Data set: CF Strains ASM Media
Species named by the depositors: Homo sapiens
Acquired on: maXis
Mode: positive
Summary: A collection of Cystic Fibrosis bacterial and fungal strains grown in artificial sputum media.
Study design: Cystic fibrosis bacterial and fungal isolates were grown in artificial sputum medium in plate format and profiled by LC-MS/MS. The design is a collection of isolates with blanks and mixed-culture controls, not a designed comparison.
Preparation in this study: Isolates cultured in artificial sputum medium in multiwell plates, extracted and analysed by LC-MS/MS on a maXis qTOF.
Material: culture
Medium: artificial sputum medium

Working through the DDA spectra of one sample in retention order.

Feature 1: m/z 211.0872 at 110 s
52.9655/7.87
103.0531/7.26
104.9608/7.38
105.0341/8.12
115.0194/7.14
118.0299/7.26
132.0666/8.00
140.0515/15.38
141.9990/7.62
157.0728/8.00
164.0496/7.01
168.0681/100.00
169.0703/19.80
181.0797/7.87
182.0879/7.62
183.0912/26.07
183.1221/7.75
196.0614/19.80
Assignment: C13H11N2O+; most likely C13H10N2O as [M+H]+. No structure assigned. (p = 0.93).
Peak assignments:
183.0912 = C12H11N2+ loss of CO
118.0299 = C7H4NO+ loss of C6H7N
105.0341 = C7H5O+
103.0531 = C8H7+
Structure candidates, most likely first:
Pyocyanin, C[n+]1c2ccccc2nc2c([O-])cccc21 as [M+H]+: 25%
C[n+]1c2ccccc2nc2cc(O)ccc21 as [M]+: 13%
not listed: 62%

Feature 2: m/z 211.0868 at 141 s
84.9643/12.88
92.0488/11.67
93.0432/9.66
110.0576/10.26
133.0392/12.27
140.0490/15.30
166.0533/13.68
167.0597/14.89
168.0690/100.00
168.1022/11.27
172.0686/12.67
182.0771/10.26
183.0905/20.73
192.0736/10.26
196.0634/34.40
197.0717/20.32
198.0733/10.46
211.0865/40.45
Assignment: C13H11N2O+; most likely C13H10N2O as [M+H]+. No structure assigned. (p = 0.91).
Peak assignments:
211.0865 = C13H11N2O+ (precursor)
197.0717 = C12H9N2O+ loss of CH2
183.0905 = C12H11N2+ loss of CO
167.0597 = C11H7N2+ loss of C2H4O
140.0490 = C10H6N+ loss of C3H5NO
133.0392 = C7H5N2O+ loss of C6H6
92.0488 = C6H6N+
Structure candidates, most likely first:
Pyocyanin, C[n+]1c2ccccc2nc2c([O-])cccc21 as [M+H]+: 22%
1-Methoxyphenazine, COc1cccc2nc3ccccc3nc12 as [M+H]+: 7%
C[n+]1c2ccccc2nc2cc(O)ccc21 as [M]+: 7%
not listed: 64%

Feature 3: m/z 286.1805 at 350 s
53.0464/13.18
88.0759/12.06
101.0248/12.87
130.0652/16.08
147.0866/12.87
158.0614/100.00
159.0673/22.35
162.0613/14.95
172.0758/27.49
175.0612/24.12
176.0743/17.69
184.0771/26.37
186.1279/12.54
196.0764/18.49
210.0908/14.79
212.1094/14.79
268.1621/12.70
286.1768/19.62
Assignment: C18H24NO2+; most likely C18H23NO2 as [M+H]+. No structure assigned. (p = 0.94).
Peak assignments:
286.1768 = C18H24NO2+ (precursor)
186.1279 = C13H16N+
184.0771 = C12H10NO+
172.0758 = C11H10NO+
158.0614 = C10H8NO+
130.0652 = C9H8N+
88.0759 = C4H10NO+
Structure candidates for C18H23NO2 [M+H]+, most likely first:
CCCCCC=CCc1c(C)c(O)c2ccccc2[n+]1[O-]: 43%
not listed: 57%

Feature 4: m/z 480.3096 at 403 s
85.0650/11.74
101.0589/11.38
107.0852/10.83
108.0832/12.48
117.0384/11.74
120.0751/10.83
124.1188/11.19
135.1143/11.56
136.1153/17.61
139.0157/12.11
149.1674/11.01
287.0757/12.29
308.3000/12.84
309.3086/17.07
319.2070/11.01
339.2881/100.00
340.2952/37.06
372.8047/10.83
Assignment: lysophosphatidylethanolamine; LPE 18:1; C23H46NO7P; [M+H]+.
Peak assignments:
339.2881 = C21H39O3+
139.0157 = C3H8O4P+
107.0852 = C8H11+
101.0589 = C5H9O2+
85.0650 = C5H9O+

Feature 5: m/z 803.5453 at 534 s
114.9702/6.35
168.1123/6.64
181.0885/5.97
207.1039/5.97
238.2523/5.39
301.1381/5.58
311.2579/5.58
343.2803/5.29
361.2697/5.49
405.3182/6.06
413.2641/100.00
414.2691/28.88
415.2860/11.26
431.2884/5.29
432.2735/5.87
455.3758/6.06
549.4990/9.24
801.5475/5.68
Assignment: The ion is C48H76NaO8+. (p = 0.96).
Peak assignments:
455.3758 = C27H51O5+
415.2860 = C26H39O4+
413.2641 = C24H38NaO4+
361.2697 = C21H38NaO3+

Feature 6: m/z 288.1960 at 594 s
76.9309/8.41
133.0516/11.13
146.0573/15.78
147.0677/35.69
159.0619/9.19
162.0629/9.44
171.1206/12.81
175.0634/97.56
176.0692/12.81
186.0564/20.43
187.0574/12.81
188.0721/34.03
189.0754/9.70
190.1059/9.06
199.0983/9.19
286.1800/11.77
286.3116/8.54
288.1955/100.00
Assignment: The ion is C18H26NO2+. Likely class: Quinolines and derivatives. (p = 0.99).
Peak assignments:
288.1955 = C18H26NO2+ (precursor)
188.0721 = C11H10NO2+

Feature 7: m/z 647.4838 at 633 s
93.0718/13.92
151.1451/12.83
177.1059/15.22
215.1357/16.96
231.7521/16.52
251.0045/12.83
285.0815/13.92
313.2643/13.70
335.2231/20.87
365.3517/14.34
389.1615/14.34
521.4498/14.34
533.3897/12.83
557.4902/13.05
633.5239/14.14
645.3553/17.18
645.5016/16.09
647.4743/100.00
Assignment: No annotation.

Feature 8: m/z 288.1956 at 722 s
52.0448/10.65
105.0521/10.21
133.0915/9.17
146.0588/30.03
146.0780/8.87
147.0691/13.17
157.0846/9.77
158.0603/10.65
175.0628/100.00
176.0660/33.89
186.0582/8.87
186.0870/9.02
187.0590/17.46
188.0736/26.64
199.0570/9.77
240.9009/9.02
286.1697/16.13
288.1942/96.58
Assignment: The ion is C18H26NO2+. Likely class: Quinolines and derivatives. (p = 0.98).
Peak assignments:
288.1942 = C18H26NO2+ (precursor)
158.0603 = C10H8NO+
146.0588 = C9H8NO+

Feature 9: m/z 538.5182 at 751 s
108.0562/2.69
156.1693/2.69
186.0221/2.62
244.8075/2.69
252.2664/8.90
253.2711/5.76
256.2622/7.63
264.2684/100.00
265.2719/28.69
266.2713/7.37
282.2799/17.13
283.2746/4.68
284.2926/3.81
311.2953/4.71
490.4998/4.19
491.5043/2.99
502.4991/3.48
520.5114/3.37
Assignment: Lipid: Cer 18:1;O2/16:0 (C34H67NO3, [M+H]+).
Peak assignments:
490.4998 = C33H64NO+ loss of CH4O2
311.2953 = C20H39O2+
282.2799 = C18H36NO+
264.2684 = C18H34N+
256.2622 = C16H34NO+

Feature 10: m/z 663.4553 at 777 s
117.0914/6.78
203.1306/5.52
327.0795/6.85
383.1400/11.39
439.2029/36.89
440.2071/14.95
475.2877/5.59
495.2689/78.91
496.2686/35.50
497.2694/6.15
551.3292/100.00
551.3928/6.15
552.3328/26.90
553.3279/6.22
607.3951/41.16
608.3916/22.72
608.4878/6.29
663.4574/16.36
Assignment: Level 3: C42H63O4P | [M+H]+ | Tris(2,4-di-tert-butylphenyl)phosphate or isomer | CC(C)(C)c1ccc(OP(=O)(Oc2ccc(C(C)(C)C)cc2C(C)(C)C)Oc2ccc(C(C)(C)C)cc2C(C)(C)C)c(C(C)(C)C)c1. Compound class: Organic acids and derivatives / Organic phosphoric acids and derivatives.
Peak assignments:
663.4574 = C42H64O4P+ (precursor)
607.3951 = C38H56O4P+ loss of C4H8
551.3292 = C34H48O4P+
495.2689 = C30H40O4P+
439.2029 = C26H32O4P+
383.1400 = C22H24O4P+
